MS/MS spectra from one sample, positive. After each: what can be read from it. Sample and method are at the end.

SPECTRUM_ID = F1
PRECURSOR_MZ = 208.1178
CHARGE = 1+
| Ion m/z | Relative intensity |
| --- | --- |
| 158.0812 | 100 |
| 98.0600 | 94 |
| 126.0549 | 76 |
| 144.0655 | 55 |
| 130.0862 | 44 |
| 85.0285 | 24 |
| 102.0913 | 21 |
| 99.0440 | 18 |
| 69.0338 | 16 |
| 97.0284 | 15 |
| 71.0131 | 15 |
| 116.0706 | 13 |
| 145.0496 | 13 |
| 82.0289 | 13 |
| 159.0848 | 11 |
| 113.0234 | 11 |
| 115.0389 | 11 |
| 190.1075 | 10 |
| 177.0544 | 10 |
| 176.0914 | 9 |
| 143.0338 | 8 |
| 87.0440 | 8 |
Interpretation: The ion is C8H18NO5+. Likely class: Organooxygen compounds. Retention 0.4 min.
Fragment ions: 190.1075: C8H16NO4+ | 176.0914: C7H14NO4+ | 158.0812: C7H12NO3+ | 145.0496: C6H9O4+ | 144.0655: C6H10NO3+ | 130.0862: C6H12NO2+ | 126.0549: C6H8NO2+ | 116.0706: C5H10NO2+ | 115.0389: C5H7O3+ | 113.0234: C5H5O3+ | 102.0913: C5H12NO+ | 99.0440: C5H7O2+ | 98.0600: C5H8NO+ | 97.0284: C5H5O2+ | 87.0440: C4H7O2+ | 85.0285: C4H5O2+ | 82.0289: C4H4NO+ | 71.0131: C3H3O2+ | 69.0338: C4H5O+

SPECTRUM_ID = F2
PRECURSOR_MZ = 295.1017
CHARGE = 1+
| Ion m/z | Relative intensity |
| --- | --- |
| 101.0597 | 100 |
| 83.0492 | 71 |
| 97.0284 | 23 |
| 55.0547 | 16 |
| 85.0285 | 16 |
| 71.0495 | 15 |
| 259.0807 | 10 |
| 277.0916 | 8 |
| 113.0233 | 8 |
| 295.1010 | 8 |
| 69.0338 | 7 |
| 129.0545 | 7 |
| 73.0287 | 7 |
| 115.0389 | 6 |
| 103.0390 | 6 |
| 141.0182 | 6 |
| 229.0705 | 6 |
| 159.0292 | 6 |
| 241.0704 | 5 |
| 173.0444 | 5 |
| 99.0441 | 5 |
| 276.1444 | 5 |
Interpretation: Ion formula probably C11H19O9+. Retention 0.4 min.
Fragment ions: 295.1010: C11H19O9+ (precursor) | 277.0916: C11H17O8+ | 259.0807: C11H15O7+ | 241.0704: C11H13O6+ | 229.0705: C10H13O6+ | 173.0444: C7H9O5+ | 159.0292: C6H7O5+ | 141.0182: C6H5O4+ | 129.0545: C6H9O3+ | 115.0389: C5H7O3+ | 113.0233: C5H5O3+ | 103.0390: C4H7O3+ | 101.0597: C5H9O2+ | 99.0441: C5H7O2+ | 97.0284: C5H5O2+ | 85.0285: C4H5O2+ | 83.0492: C5H7O+ | 73.0287: C3H5O2+ | 71.0495: C4H7O+ | 69.0338: C4H5O+ | 55.0547: C4H7+

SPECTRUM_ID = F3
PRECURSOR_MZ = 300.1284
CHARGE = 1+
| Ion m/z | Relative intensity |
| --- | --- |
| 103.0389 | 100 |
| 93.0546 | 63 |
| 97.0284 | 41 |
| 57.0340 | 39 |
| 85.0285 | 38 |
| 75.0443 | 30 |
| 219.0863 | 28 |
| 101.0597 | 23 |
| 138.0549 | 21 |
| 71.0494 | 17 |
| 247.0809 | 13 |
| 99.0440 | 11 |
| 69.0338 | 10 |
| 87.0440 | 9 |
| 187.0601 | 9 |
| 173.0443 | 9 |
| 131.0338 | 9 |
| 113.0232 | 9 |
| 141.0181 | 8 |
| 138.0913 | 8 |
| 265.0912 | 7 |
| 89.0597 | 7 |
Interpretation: The ion is C10H22NO9+. Retention 0.3 min.
Fragment ions: 265.0912: C10H17O8+ | 247.0809: C10H15O7+ | 219.0863: C9H15O6+ | 187.0601: C8H11O5+ | 173.0443: C7H9O5+ | 141.0181: C6H5O4+ | 131.0338: C5H7O4+ | 113.0232: C5H5O3+ | 103.0389: C4H7O3+ | 101.0597: C5H9O2+ | 99.0440: C5H7O2+ | 97.0284: C5H5O2+ | 93.0546: C3H9O3+ | 89.0597: C4H9O2+ | 87.0440: C4H7O2+ | 85.0285: C4H5O2+ | 75.0443: C3H7O2+ | 71.0494: C4H7O+ | 69.0338: C4H5O+ | 57.0340: C3H5O+

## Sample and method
Organism or sample type: Mus musculus
Instrument: Q Exactive
Preparation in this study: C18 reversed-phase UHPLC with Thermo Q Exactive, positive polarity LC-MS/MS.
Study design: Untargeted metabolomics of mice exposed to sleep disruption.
Treatment: sleep disruption (group not specified)
Method: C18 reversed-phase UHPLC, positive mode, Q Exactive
Strain: C57BL/6N
Data set: ONR MouseStudy
